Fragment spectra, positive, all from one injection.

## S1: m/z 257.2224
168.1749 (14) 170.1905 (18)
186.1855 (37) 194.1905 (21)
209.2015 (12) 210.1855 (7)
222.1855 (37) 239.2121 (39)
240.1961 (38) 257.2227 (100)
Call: Composition C14H29N2O2+; not identified further. Estimated probability 0.97. tR 3.9 min.
Peak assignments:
  m/z 168.1749 C11H22N+ loss of C3H7NO2
  m/z 170.1905 C11H24N+ loss of C3H5NO2
  m/z 186.1855 C11H24NO+ loss of C3H5NO
  m/z 194.1905 C13H24N+ loss of CH5NO2
  m/z 209.2015 C13H25N2+ loss of CH4O2
  m/z 210.1855 C13H24NO+ loss of CH5NO
  m/z 222.1855 C14H24NO+ loss of H2O + NH3
  m/z 239.2121 C14H27N2O+ loss of H2O
  m/z 240.1961 C14H26NO2+ loss of NH3
  m/z 257.2227 C14H29N2O2+ (precursor)

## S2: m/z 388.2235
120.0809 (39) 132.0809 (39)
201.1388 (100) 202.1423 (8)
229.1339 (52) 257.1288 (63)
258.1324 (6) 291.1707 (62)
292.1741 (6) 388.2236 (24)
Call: C21H30N3O4+; most likely C21H29N3O4 as [M+H]+. No structure assigned. Likely class: Carboxylic acids and derivatives. Estimated probability 0.87. tR 3.4 min.
Peak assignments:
  m/z 120.0809 C8H10N+
  m/z 132.0809 C9H10N+
  m/z 201.1388 C13H17N2+ loss of C8H13NO4
  m/z 229.1339 C14H17N2O+ loss of C7H13NO3
  m/z 257.1288 C15H17N2O2+ loss of C6H13NO2
  m/z 291.1707 C16H23N2O3+ loss of C5H7NO
  m/z 388.2236 C21H30N3O4+ (precursor)

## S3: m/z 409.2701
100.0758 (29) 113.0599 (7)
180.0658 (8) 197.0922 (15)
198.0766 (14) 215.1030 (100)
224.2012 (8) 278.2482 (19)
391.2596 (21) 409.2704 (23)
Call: Ion formula probably C22H37N2O5+. Another ion of the same compound would help confirm this. Estimated probability 0.77. tR 6.4 min.
Peak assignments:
  m/z 100.0758 C5H10NO+
  m/z 113.0599 C6H9O2+
  m/z 180.0658 C9H10NO3+
  m/z 197.0922 C9H13N2O3+
  m/z 198.0766 C9H12NO4+
  m/z 215.1030 C9H15N2O4+ loss of C13H22O
  m/z 224.2012 C14H26NO+ loss of C8H11NO4
  m/z 278.2482 C18H32NO+ loss of C4H5NO4
  m/z 391.2596 C22H35N2O4+ loss of H2O
  m/z 409.2704 C22H37N2O5+ (precursor)

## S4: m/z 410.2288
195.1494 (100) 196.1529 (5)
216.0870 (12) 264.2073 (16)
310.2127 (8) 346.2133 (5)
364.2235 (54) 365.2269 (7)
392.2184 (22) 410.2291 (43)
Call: C20H32N3O6+; most likely C20H31N3O6 as [M+H]+. No structure assigned. Estimated probability 0.95. tR 4.1 min.
Peak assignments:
  m/z 195.1494 C11H19N2O+
  m/z 216.0870 C9H14NO5+ loss of C11H18N2O
  m/z 264.2073 C15H26N3O+ loss of C5H6O5
  m/z 310.2127 C16H28N3O3+ loss of C4H4O3
  m/z 346.2133 C19H28N3O3+ loss of CH2O2 + H2O
  m/z 364.2235 C19H30N3O4+ loss of CH2O2
  m/z 392.2184 C20H30N3O5+ loss of H2O
  m/z 410.2291 C20H32N3O6+ (precursor)

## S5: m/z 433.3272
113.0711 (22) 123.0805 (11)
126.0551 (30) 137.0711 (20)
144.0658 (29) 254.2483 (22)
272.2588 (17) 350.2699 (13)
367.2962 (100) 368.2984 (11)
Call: C22H45N2O6+; most likely C22H44N2O6 as [M+H]+. No structure assigned. Estimated probability 0.86. tR 6.0 min.
Peak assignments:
  m/z 113.0711 C5H9N2O+
  m/z 123.0805 C8H11O+
  m/z 126.0551 C6H8NO2+
  m/z 137.0711 C7H9N2O+
  m/z 144.0658 C6H10NO3+
  m/z 254.2483 C16H32NO+ loss of C6H13NO5
  m/z 272.2588 C16H34NO2+ loss of C6H11NO4
  m/z 350.2699 C21H36NO3+ loss of CH9NO3
  m/z 367.2962 C21H39N2O3+ loss of CH6O3

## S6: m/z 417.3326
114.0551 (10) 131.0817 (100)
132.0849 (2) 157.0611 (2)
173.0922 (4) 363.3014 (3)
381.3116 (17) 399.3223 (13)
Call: C22H45N2O5+; most likely C22H44N2O5 as [M+H]+. No structure assigned. Estimated probability 0.98. tR 6.5 min.
Peak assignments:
  m/z 114.0551 C5H8NO2+
  m/z 131.0817 C5H11N2O2+
  m/z 173.0922 C7H13N2O3+
  m/z 381.3116 C22H41N2O3+ loss of 2 H2O
  m/z 399.3223 C22H43N2O4+ loss of H2O

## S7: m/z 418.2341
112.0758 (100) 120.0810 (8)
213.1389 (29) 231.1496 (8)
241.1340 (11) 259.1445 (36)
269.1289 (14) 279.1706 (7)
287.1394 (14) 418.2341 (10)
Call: C22H32N3O5+; most likely C22H31N3O5 as [M+H]+. No structure assigned. Estimated probability 0.88. tR 3.6 min.
Peak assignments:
  m/z 112.0758 C6H10NO+
  m/z 120.0810 C8H10N+
  m/z 213.1389 C14H17N2+
  m/z 231.1496 C14H19N2O+ loss of C8H13NO4
  m/z 241.1340 C15H17N2O+ loss of C7H15NO4
  m/z 259.1445 C15H19N2O2+ loss of C7H13NO3
  m/z 269.1289 C16H17N2O2+ loss of C6H15NO3
  m/z 279.1706 C15H23N2O3+ loss of C7H9NO2
  m/z 287.1394 C16H19N2O3+ loss of C6H13NO2
  m/z 418.2341 C22H32N3O5+ (precursor)

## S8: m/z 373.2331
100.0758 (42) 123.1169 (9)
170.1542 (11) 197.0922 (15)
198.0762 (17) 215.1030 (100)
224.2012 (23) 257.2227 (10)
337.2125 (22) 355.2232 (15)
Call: C18H33N2O6+; most likely C18H32N2O6 as [M+H]+. No structure assigned. Estimated probability 0.96. tR 4.9 min.
Peak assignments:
  m/z 100.0758 C5H10NO+
  m/z 123.1169 C9H15+
  m/z 170.1542 C10H20NO+
  m/z 197.0922 C9H13N2O3+ loss of C9H20O3
  m/z 198.0762 C9H12NO4+ loss of C9H21NO2
  m/z 215.1030 C9H15N2O4+ loss of C9H18O2
  m/z 224.2012 C14H26NO+ loss of C4H7NO5
  m/z 257.2227 C14H29N2O2+ loss of C4H4O4
  m/z 337.2125 C18H29N2O4+ loss of 2 H2O
  m/z 355.2232 C18H31N2O5+ loss of H2O

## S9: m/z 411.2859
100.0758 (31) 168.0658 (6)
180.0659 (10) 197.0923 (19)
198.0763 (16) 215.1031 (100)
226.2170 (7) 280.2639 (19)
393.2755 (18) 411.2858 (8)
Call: Ion formula probably C22H39N2O5+. Estimated probability 0.84. tR 6.8 min.
Peak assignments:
  m/z 100.0758 C5H10NO+
  m/z 168.0658 C8H10NO3+
  m/z 180.0659 C9H10NO3+
  m/z 197.0923 C9H13N2O3+
  m/z 198.0763 C9H12NO4+
  m/z 215.1031 C9H15N2O4+ loss of C13H24O
  m/z 226.2170 C14H28NO+ loss of C8H11NO4
  m/z 280.2639 C18H34NO+ loss of C4H5NO4
  m/z 393.2755 C22H37N2O4+ loss of H2O
  m/z 411.2858 C22H39N2O5+ (precursor)

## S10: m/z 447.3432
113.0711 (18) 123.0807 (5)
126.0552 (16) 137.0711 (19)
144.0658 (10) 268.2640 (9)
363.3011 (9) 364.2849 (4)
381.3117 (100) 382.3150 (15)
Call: C23H47N2O6+; most likely C23H46N2O6 as [M+H]+. No structure assigned. Estimated probability 0.85. tR 6.2 min.
Peak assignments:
  m/z 113.0711 C5H9N2O+
  m/z 123.0807 C8H11O+
  m/z 126.0552 C6H8NO2+
  m/z 137.0711 C7H9N2O+
  m/z 144.0658 C6H10NO3+
  m/z 268.2640 C17H34NO+ loss of C6H13NO5
  m/z 363.3011 C22H39N2O2+ loss of CH8O4
  m/z 381.3117 C22H41N2O3+ loss of CH6O3

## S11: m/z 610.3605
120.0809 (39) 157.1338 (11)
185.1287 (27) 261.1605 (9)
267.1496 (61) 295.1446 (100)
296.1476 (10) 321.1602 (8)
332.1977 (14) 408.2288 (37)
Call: C33H48N5O6+; most likely C33H47N5O6 as [M+H]+. No structure assigned. Estimated probability 1.00. tR 5.3 min.
Peak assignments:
  m/z 120.0809 C8H10N+
  m/z 157.1338 C8H17N2O+
  m/z 185.1287 C9H17N2O2+
  m/z 261.1605 C15H21N2O2+
  m/z 267.1496 C17H19N2O+
  m/z 295.1446 C18H19N2O2+
  m/z 321.1602 C20H21N2O2+
  m/z 332.1977 C18H26N3O3+
  m/z 408.2288 C24H30N3O3+

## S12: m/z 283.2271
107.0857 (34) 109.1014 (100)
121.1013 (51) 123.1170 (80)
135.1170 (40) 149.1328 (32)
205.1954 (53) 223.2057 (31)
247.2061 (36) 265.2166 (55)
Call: Composition C17H31O3+; not identified further. Estimated probability 0.99. tR 5.3 min.
Peak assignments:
  m/z 107.0857 C8H11+ loss of C9H20O3
  m/z 109.1014 C8H13+ loss of C9H18O3
  m/z 121.1013 C9H13+ loss of C8H18O3
  m/z 123.1170 C9H15+ loss of C8H16O3
  m/z 135.1170 C10H15+ loss of C7H16O3
  m/z 149.1328 C11H17+ loss of C6H14O3
  m/z 205.1954 C15H25+ loss of C2H6O3
  m/z 223.2057 C15H27O+ loss of C2H4O2
  m/z 247.2061 C17H27O+ loss of 2 H2O
  m/z 265.2166 C17H29O2+ loss of H2O

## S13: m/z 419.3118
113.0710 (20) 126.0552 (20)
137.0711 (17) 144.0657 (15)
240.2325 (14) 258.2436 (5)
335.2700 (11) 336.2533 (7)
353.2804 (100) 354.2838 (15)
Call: C21H43N2O6+; most likely C21H42N2O6 as [M+H]+. No structure assigned. Estimated probability 0.97. tR 5.5 min.
Peak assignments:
  m/z 113.0710 C5H9N2O+
  m/z 126.0552 C6H8NO2+
  m/z 137.0711 C7H9N2O+
  m/z 144.0657 C6H10NO3+
  m/z 240.2325 C15H30NO+ loss of C6H13NO5
  m/z 258.2436 C15H32NO2+ loss of C6H11NO4
  m/z 335.2700 C20H35N2O2+ loss of CH8O4
  m/z 336.2533 C20H34NO3+ loss of CH9NO3
  m/z 353.2804 C20H37N2O3+ loss of CH6O3

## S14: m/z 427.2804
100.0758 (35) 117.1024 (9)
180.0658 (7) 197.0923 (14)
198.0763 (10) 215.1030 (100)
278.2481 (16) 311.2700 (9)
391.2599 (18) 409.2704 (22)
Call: Ion formula probably C22H39N2O6+. Estimated probability 0.82. tR 6.4 min.
Peak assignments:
  m/z 100.0758 C5H10NO+
  m/z 117.1024 C5H13N2O+
  m/z 180.0658 C9H10NO3+
  m/z 197.0923 C9H13N2O3+
  m/z 198.0763 C9H12NO4+
  m/z 215.1030 C9H15N2O4+
  m/z 278.2481 C18H32NO+ loss of C4H7NO5
  m/z 311.2700 C18H35N2O2+ loss of C4H4O4
  m/z 391.2599 C22H35N2O4+ loss of 2 H2O
  m/z 409.2704 C22H37N2O5+ loss of H2O

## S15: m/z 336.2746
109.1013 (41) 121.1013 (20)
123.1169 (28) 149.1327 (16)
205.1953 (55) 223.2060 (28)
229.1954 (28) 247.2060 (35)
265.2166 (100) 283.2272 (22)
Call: C17H38NO5+; most likely C17H34O5 as [M+NH4]+. No structure assigned. Estimated probability 0.99. tR 5.3 min.
Peak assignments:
  m/z 109.1013 C8H13+
  m/z 121.1013 C9H13+
  m/z 123.1169 C9H15+
  m/z 149.1327 C11H17+ loss of C6H21NO5
  m/z 205.1953 C15H25+ loss of C2H13NO5
  m/z 223.2060 C15H27O+ loss of C2H11NO4
  m/z 247.2060 C17H27O+ loss of H11NO4
  m/z 265.2166 C17H29O2+ loss of H9NO3
  m/z 283.2272 C17H31O3+ loss of 2 H2O + NH3

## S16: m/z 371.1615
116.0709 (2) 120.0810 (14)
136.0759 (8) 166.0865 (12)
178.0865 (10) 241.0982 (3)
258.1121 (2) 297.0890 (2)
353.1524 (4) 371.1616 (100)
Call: C20H23N2O5+; most likely C20H22N2O5 as [M+H]+. No structure assigned. Estimated probability 0.95. tR 3.5 min.
Peak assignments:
  m/z 116.0709 C5H10NO2+
  m/z 120.0810 C8H10N+
  m/z 136.0759 C8H10NO+
  m/z 166.0865 C9H12NO2+
  m/z 178.0865 C10H12NO2+ loss of C10H11NO3
  m/z 241.0982 C14H13N2O2+ loss of C6H10O3
  m/z 258.1121 C15H16NO3+ loss of C5H7NO2
  m/z 371.1616 C20H23N2O5+ (precursor)
Candidates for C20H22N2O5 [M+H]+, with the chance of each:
  17% CC(=O)NC(Cc1ccc(O)cc1)C(=O)NC(Cc1ccccc1)C(=O)O (in silico)
  4% CC(=O)NC(Cc1ccccc1)C(=O)NC(Cc1ccc(O)cc1)C(=O)O
  79% not listed

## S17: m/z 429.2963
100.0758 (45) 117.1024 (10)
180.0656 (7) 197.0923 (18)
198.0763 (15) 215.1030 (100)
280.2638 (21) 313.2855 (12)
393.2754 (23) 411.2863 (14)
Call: C22H41N2O6+; most likely C22H40N2O6 as [M+H]+. No structure assigned. Estimated probability 0.79. tR 6.8 min.
Peak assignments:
  m/z 100.0758 C5H10NO+
  m/z 117.1024 C5H13N2O+
  m/z 180.0656 C9H10NO3+
  m/z 197.0923 C9H13N2O3+
  m/z 198.0763 C9H12NO4+
  m/z 215.1030 C9H15N2O4+
  m/z 280.2638 C18H34NO+ loss of C4H7NO5
  m/z 313.2855 C18H37N2O2+ loss of C4H4O4
  m/z 393.2754 C22H37N2O4+ loss of 2 H2O
  m/z 411.2863 C22H39N2O5+ loss of H2O

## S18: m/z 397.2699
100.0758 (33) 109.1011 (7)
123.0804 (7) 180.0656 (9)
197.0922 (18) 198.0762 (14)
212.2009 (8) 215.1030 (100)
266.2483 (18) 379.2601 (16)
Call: Ion formula probably C21H37N2O5+. Estimated probability 0.80. tR 6.4 min.
Peak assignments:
  m/z 100.0758 C5H10NO+
  m/z 109.1011 C8H13+
  m/z 123.0804 C8H11O+
  m/z 180.0656 C9H10NO3+
  m/z 197.0922 C9H13N2O3+
  m/z 198.0762 C9H12NO4+ loss of C12H25NO
  m/z 212.2009 C13H26NO+ loss of C8H11NO4
  m/z 215.1030 C9H15N2O4+ loss of C12H22O
  m/z 266.2483 C17H32NO+ loss of C4H5NO4
  m/z 379.2601 C21H35N2O4+ loss of H2O

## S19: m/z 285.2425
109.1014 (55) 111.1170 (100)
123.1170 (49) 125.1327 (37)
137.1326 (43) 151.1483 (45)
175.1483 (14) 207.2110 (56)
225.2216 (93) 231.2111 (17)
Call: Composition C17H33O3+; not identified further. Estimated probability 0.99. tR 6.6 min.
Peak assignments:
  m/z 109.1014 C8H13+ loss of C9H20O3
  m/z 111.1170 C8H15+ loss of C9H18O3
  m/z 123.1170 C9H15+ loss of C8H18O3
  m/z 125.1327 C9H17+ loss of C8H16O3
  m/z 137.1326 C10H17+ loss of C7H16O3
  m/z 151.1483 C11H19+ loss of C6H14O3
  m/z 207.2110 C15H27+ loss of C2H6O3
  m/z 225.2216 C15H29O+ loss of C2H4O2
  m/z 231.2111 C17H27+ loss of 3 H2O

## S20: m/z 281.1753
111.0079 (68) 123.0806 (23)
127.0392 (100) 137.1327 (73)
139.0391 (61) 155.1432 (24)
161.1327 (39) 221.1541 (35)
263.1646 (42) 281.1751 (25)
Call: Composition C16H25O4+; not identified further. Estimated probability 0.99. tR 4.2 min.
Peak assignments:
  m/z 111.0079 C5H3O3+ loss of C11H22O
  m/z 123.0806 C8H11O+ loss of C8H14O3
  m/z 127.0392 C6H7O3+ loss of C10H18O
  m/z 137.1327 C10H17+ loss of C6H8O4
  m/z 139.0391 C7H7O3+ loss of C9H18O
  m/z 155.1432 C10H19O+ loss of C6H6O3
  m/z 161.1327 C12H17+ loss of C4H8O4
  m/z 221.1541 C14H21O2+ loss of C2H4O2
  m/z 263.1646 C16H23O3+ loss of H2O
  m/z 281.1751 C16H25O4+ (precursor)

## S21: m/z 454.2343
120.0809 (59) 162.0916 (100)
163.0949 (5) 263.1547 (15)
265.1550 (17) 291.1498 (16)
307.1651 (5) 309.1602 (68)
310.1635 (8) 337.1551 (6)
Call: C25H32N3O5+; most likely C25H31N3O5 as [M+H]+. No structure assigned. Likely class: Carboxylic acids and derivatives. Estimated probability 0.97. tR 5.0 min.
Peak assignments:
  m/z 120.0809 C8H10N+
  m/z 162.0916 C10H12NO+
  m/z 263.1547 C18H19N2+ loss of C7H13NO5
  m/z 265.1550 C14H21N2O3+ loss of C11H11NO2
  m/z 291.1498 C19H19N2O+ loss of C6H13NO4
  m/z 307.1651 C16H23N2O4+ loss of C9H9NO
  m/z 309.1602 C19H21N2O2+ loss of C6H11NO3
  m/z 337.1551 C20H21N2O3+ loss of C5H11NO2
Candidates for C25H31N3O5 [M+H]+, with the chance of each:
  13% CC(C)C(NC(=O)C(Cc1ccccc1)NC(=O)C(Cc1ccccc1)NCC=O)C(=O)O (in silico)
  4% CC(=O)NC(Cc1ccccc1)C(=O)NC(Cc1ccccc1)C(=O)NC(C(=O)O)C(C)C (in silico)
  83% not listed

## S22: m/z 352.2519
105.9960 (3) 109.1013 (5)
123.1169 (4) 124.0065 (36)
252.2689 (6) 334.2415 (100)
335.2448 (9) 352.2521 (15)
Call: C17H38NO4S+; most likely C17H37NO4S as [M+H]+. No structure assigned. Estimated probability 0.97. tR 6.8 min.
Peak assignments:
  m/z 109.1013 C8H13+
  m/z 124.0065 C2H6NO3S+
  m/z 252.2689 C17H34N+ loss of H4O4S
  m/z 334.2415 C17H36NO3S+ loss of H2O
  m/z 352.2521 C17H38NO4S+ (precursor)
Candidates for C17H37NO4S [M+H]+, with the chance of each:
  30% Capnine, CC(C)CCCCCCCCCCCC(O)C(N)CS(=O)(=O)O
  8% CCCCCCCCCCCCCCC(O)C(N)CS(=O)(=O)O (in silico)
  62% not listed

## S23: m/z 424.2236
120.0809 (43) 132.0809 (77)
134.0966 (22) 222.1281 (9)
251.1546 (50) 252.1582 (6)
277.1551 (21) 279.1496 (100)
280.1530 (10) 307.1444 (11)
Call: C24H30N3O4+; most likely C24H29N3O4 as [M+H]+. No structure assigned. Likely class: Carboxylic acids and derivatives. Estimated probability 0.85. tR 4.3 min.
Peak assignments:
  m/z 120.0809 C8H10N+
  m/z 132.0809 C9H10N+
  m/z 134.0966 C9H12N+
  m/z 222.1281 C16H16N+
  m/z 251.1546 C17H19N2+ loss of C7H11NO4
  m/z 277.1551 C15H21N2O3+ loss of C9H9NO
  m/z 279.1496 C18H19N2O+ loss of C6H11NO3
  m/z 307.1444 C19H19N2O2+ loss of C5H11NO2

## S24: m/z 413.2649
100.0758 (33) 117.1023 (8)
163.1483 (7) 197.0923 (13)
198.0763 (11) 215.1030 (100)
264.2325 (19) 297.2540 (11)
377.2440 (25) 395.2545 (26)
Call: C21H37N2O6+; most likely C21H36N2O6 as [M+H]+. No structure assigned. Estimated probability 0.80. tR 5.9 min.
Peak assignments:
  m/z 100.0758 C5H10NO+
  m/z 117.1023 C5H13N2O+
  m/z 163.1483 C12H19+
  m/z 197.0923 C9H13N2O3+
  m/z 198.0763 C9H12NO4+
  m/z 215.1030 C9H15N2O4+ loss of C12H22O2
  m/z 264.2325 C17H30NO+ loss of C4H7NO5
  m/z 297.2540 C17H33N2O2+ loss of C4H4O4
  m/z 377.2440 C21H33N2O4+ loss of 2 H2O
  m/z 395.2545 C21H35N2O5+ loss of H2O

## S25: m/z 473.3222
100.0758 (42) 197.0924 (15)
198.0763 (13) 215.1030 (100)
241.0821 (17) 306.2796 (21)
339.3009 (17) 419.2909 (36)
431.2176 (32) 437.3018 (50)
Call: C24H45N2O7+; most likely C24H44N2O7 as [M+H]+. No structure assigned. Estimated probability 0.96. tR 6.9 min.
Peak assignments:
  m/z 100.0758 C5H10NO+
  m/z 197.0924 C9H13N2O3+
  m/z 198.0763 C9H12NO4+
  m/z 215.1030 C9H15N2O4+
  m/z 241.0821 C10H13N2O5+
  m/z 306.2796 C20H36NO+ loss of C4H9NO6
  m/z 339.3009 C20H39N2O2+ loss of C4H6O5
  m/z 419.2909 C24H39N2O4+ loss of 3 H2O
  m/z 437.3018 C24H41N2O5+ loss of 2 H2O

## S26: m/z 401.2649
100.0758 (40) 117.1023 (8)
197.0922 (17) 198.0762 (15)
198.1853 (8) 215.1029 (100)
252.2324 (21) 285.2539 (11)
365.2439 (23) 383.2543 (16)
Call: C20H37N2O6+; most likely C20H36N2O6 as [M+H]+. No structure assigned. Estimated probability 0.94. tR 5.9 min.
Peak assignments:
  m/z 100.0758 C5H10NO+
  m/z 117.1023 C5H13N2O+
  m/z 197.0922 C9H13N2O3+
  m/z 198.0762 C9H12NO4+
  m/z 198.1853 C12H24NO+
  m/z 215.1029 C9H15N2O4+ loss of C11H22O2
  m/z 252.2324 C16H30NO+ loss of C4H7NO5
  m/z 285.2539 C16H33N2O2+ loss of C4H4O4
  m/z 365.2439 C20H33N2O4+ loss of 2 H2O
  m/z 383.2543 C20H35N2O5+ loss of H2O

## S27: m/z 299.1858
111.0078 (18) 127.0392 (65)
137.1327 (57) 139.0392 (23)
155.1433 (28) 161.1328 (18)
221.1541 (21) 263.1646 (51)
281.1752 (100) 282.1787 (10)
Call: Composition C16H27O5+; not identified further. Estimated probability 1.00. tR 4.2 min.
Peak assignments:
  m/z 111.0078 C5H3O3+ loss of C11H24O2
  m/z 127.0392 C6H7O3+ loss of C10H20O2
  m/z 137.1327 C10H17+ loss of C6H10O5
  m/z 139.0392 C7H7O3+ loss of C9H20O2
  m/z 155.1433 C10H19O+ loss of C6H8O4
  m/z 161.1328 C12H17+ loss of C4H10O5
  m/z 221.1541 C14H21O2+ loss of C2H6O3
  m/z 263.1646 C16H23O3+ loss of 2 H2O
  m/z 281.1752 C16H25O4+ loss of H2O

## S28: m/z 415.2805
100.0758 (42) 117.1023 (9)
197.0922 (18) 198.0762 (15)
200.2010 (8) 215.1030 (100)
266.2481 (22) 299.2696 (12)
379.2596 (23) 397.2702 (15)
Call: C21H39N2O6+; most likely C21H38N2O6 as [M+H]+. No structure assigned. Estimated probability 0.94. tR 6.4 min.
Peak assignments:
  m/z 100.0758 C5H10NO+
  m/z 117.1023 C5H13N2O+
  m/z 197.0922 C9H13N2O3+
  m/z 198.0762 C9H12NO4+
  m/z 200.2010 C12H26NO+
  m/z 215.1030 C9H15N2O4+
  m/z 266.2481 C17H32NO+ loss of C4H7NO5
  m/z 299.2696 C17H35N2O2+ loss of C4H4O4
  m/z 379.2596 C21H35N2O4+ loss of 2 H2O
  m/z 397.2702 C21H37N2O5+ loss of H2O

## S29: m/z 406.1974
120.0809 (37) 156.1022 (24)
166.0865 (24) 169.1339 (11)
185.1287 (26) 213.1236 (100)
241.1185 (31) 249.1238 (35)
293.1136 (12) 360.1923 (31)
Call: C20H28N3O6+; most likely C20H27N3O6 as [M+H]+. No structure assigned. Estimated probability 0.97. tR 3.3 min.
Peak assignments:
  m/z 120.0809 C8H10N+
  m/z 156.1022 C8H14NO2+
  m/z 166.0865 C9H12NO2+
  m/z 169.1339 C9H17N2O+
  m/z 185.1287 C9H17N2O2+
  m/z 213.1236 C10H17N2O3+ loss of C10H11NO3
  m/z 241.1185 C11H17N2O4+ loss of C9H11NO2
  m/z 249.1238 C13H17N2O3+ loss of C7H11NO3
  m/z 293.1136 C14H17N2O5+ loss of C6H11NO
  m/z 360.1923 C19H26N3O4+ loss of CH2O2

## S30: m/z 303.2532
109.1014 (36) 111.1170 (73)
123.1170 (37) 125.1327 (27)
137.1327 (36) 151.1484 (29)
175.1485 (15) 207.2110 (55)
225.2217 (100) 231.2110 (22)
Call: C17H35O4+; most likely C17H34O4 as [M+H]+. No structure assigned. Estimated probability 1.00. tR 6.6 min.
Peak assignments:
  m/z 109.1014 C8H13+ loss of C9H22O4
  m/z 111.1170 C8H15+ loss of C9H20O4
  m/z 123.1170 C9H15+ loss of C8H20O4
  m/z 125.1327 C9H17+ loss of C8H18O4
  m/z 137.1327 C10H17+ loss of C7H18O4
  m/z 151.1484 C11H19+ loss of C6H16O4
  m/z 207.2110 C15H27+ loss of C2H8O4
  m/z 225.2217 C15H29O+ loss of C2H6O3
  m/z 231.2110 C17H27+ loss of H8O4

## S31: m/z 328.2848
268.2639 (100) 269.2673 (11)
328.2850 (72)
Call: Composition C19H38NO3+; not identified further. Estimated probability 0.99. tR 6.2 min.
Peak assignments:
  m/z 268.2639 C17H34NO+ loss of C2H4O2
  m/z 328.2850 C19H38NO3+ (precursor)

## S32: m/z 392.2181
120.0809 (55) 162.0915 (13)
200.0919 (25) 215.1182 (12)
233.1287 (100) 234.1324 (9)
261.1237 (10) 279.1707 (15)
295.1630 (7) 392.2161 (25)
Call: C20H30N3O5+; most likely C20H29N3O5 as [M+H]+. No structure assigned. Estimated probability 0.98. tR 3.3 min.
Peak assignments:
  m/z 120.0809 C8H10N+
  m/z 162.0915 C10H12NO+
  m/z 200.0919 C9H14NO4+ loss of C11H16N2O
  m/z 215.1182 C13H15N2O+ loss of C7H15NO4
  m/z 233.1287 C13H17N2O2+ loss of C7H13NO3
  m/z 261.1237 C14H17N2O3+ loss of C6H13NO2
  m/z 279.1707 C15H23N2O3+ loss of C5H7NO2
  m/z 392.2161 C20H30N3O5+ (precursor)

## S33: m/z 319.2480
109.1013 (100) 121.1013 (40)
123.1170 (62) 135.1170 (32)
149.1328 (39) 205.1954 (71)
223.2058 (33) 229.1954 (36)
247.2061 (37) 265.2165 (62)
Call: C17H35O5+; most likely C17H34O5 as [M+H]+. No structure assigned. Estimated probability 0.99. tR 5.3 min.
Peak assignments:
  m/z 109.1013 C8H13+
  m/z 121.1013 C9H13+ loss of C8H22O5
  m/z 123.1170 C9H15+ loss of C8H20O5
  m/z 135.1170 C10H15+ loss of C7H20O5
  m/z 149.1328 C11H17+ loss of C6H18O5
  m/z 205.1954 C15H25+ loss of C2H10O5
  m/z 223.2058 C15H27O+ loss of C2H8O4
  m/z 229.1954 C17H25+ loss of H10O5
  m/z 247.2061 C17H27O+ loss of H8O4
  m/z 265.2165 C17H29O2+ loss of 3 H2O

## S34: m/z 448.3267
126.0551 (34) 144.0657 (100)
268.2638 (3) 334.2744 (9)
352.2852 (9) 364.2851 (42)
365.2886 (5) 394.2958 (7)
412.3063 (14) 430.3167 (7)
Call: C23H46NO7+; most likely C23H45NO7 as [M+H]+. No structure assigned. Estimated probability 0.97. tR 7.1 min.
Peak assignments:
  m/z 126.0551 C6H8NO2+
  m/z 144.0657 C6H10NO3+
  m/z 334.2744 C21H36NO2+ loss of C2H10O5
  m/z 352.2852 C21H38NO3+ loss of C2H8O4
  m/z 364.2851 C22H38NO3+ loss of CH8O4
  m/z 394.2958 C23H40NO4+ loss of 3 H2O
  m/z 412.3063 C23H42NO5+ loss of 2 H2O
  m/z 430.3167 C23H44NO6+ loss of H2O

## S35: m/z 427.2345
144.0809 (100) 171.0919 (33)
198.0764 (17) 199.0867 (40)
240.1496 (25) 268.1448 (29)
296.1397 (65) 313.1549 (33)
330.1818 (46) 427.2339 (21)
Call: C23H31N4O4+; most likely C23H30N4O4 as [M+H]+. No structure assigned. Estimated probability 0.97. tR 3.5 min.
Peak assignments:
  m/z 144.0809 C10H10N+
  m/z 171.0919 C11H11N2+
  m/z 198.0764 C9H12NO4+
  m/z 199.0867 C12H11N2O+
  m/z 240.1496 C15H18N3+ loss of C8H13NO4
  m/z 268.1448 C16H18N3O+ loss of C7H13NO3
  m/z 296.1397 C17H18N3O2+ loss of C6H13NO2
  m/z 313.1549 C18H21N2O3+ loss of C5H10N2O
  m/z 330.1818 C18H24N3O3+ loss of C5H7NO
  m/z 427.2339 C23H31N4O4+ (precursor)

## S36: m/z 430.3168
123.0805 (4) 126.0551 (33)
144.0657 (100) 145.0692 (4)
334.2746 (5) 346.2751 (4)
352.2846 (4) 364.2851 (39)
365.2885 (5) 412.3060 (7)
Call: Composition C23H44NO6+; not identified further. Estimated probability 1.00. tR 7.1 min.
Peak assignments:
  m/z 126.0551 C6H8NO2+
  m/z 144.0657 C6H10NO3+
  m/z 334.2746 C21H36NO2+ loss of C2H8O4
  m/z 352.2846 C21H38NO3+ loss of C2H6O3
  m/z 364.2851 C22H38NO3+ loss of CH6O3
  m/z 412.3060 C23H42NO5+ loss of H2O

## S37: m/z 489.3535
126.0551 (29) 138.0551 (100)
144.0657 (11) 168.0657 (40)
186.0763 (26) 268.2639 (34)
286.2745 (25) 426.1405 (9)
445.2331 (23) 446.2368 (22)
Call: Composition C25H49N2O7+; not identified further. Another ion of the same compound would help confirm this. Estimated probability 0.95. tR 7.1 min.
Peak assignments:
  m/z 126.0551 C6H8NO2+
  m/z 138.0551 C7H8NO2+
  m/z 144.0657 C6H10NO3+
  m/z 168.0657 C8H10NO3+
  m/z 186.0763 C8H12NO4+
  m/z 268.2639 C17H34NO+
  m/z 286.2745 C17H36NO2+

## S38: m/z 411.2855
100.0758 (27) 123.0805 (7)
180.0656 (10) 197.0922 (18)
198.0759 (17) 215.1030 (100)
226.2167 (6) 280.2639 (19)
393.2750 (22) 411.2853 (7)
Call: Ion formula probably C22H39N2O5+. Estimated probability 0.84. tR 6.3 min.
Peak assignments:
  m/z 100.0758 C5H10NO+
  m/z 123.0805 C8H11O+
  m/z 180.0656 C9H10NO3+
  m/z 197.0922 C9H13N2O3+
  m/z 198.0759 C9H12NO4+
  m/z 215.1030 C9H15N2O4+ loss of C13H24O
  m/z 226.2167 C14H28NO+ loss of C8H11NO4
  m/z 280.2639 C18H34NO+ loss of C4H5NO4
  m/z 393.2750 C22H37N2O4+ loss of H2O
  m/z 411.2853 C22H39N2O5+ (precursor)

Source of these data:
Organism: Chryseobacterium sp. YR221
Instrument: Q Exactive
Study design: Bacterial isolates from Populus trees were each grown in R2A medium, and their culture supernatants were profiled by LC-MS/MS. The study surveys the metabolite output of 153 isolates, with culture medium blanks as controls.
Extract: methanol-water (1:1)
Medium: R2A
Material: culture supernatant
Method: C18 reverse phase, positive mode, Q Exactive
Strain: Chryseobacterium sp. YR221
Study: Populus trees 153 microbial isolates
